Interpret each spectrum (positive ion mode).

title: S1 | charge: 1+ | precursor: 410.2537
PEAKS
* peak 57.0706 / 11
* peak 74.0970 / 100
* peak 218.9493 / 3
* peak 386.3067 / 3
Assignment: Composition C22H36NO6+; not identified further. tR 435 s.
Peak formulas, by exact mass: m/z 74.0970 C4H12N+; m/z 57.0706 C4H9+

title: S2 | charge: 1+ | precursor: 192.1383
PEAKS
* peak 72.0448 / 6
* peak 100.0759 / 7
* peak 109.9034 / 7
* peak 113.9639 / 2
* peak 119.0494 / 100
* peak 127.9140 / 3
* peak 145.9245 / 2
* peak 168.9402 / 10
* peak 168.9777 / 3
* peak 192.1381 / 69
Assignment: Composition C12H18NO+; not identified further. Class: Benzene and substituted derivatives. tR 442 s.
Peak formulas, by exact mass: m/z 192.1381 C12H18NO+ (precursor); m/z 119.0494 C8H7O+ loss of C4H11N; m/z 100.0759 C5H10NO+ loss of C7H8; m/z 72.0448 C3H6NO+

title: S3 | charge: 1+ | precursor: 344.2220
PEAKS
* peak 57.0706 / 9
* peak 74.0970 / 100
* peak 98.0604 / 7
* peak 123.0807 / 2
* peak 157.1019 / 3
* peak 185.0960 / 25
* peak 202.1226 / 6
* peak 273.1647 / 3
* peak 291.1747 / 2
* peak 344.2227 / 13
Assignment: Tentative composition C21H30NO3+. tR 446 s.
Peak formulas, by exact mass: m/z 344.2227 C21H30NO3+ (precursor); m/z 202.1226 C13H16NO+; m/z 185.0960 C13H13O+; m/z 98.0604 C5H8NO+; m/z 74.0970 C4H12N+; m/z 57.0706 C4H9+

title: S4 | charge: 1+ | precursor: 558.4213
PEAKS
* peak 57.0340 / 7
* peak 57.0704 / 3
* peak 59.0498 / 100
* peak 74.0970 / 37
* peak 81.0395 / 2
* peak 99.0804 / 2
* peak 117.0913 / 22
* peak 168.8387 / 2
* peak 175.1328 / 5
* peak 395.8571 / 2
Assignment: Composition C27H60NO10+; not identified further. Class: Organooxygen compounds. tR 454 s.
Peak formulas, by exact mass: m/z 175.1328 C9H19O3+; m/z 117.0913 C6H13O2+; m/z 59.0498 C3H7O+; m/z 57.0340 C3H5O+

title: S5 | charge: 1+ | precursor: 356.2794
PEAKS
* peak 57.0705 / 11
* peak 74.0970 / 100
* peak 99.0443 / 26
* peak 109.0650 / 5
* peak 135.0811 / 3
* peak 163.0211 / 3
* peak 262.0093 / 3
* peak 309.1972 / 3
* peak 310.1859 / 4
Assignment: Composition C20H38NO4+; not identified further. tR 445 s.
Peak formulas, by exact mass: m/z 109.0650 C7H9O+; m/z 99.0443 C5H7O2+; m/z 74.0970 C4H12N+; m/z 57.0705 C4H9+

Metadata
Source given for the study: environmental samples
Instrument: Q Exactive
Method: LC-MS/MS positive mode, Q Exactive
Material: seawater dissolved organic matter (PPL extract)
Setting: shipboard incubation experiment
Data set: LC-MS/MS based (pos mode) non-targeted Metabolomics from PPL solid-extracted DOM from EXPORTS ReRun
Tags: dom, EXPORTS, Marine Metabolomics
MassIVE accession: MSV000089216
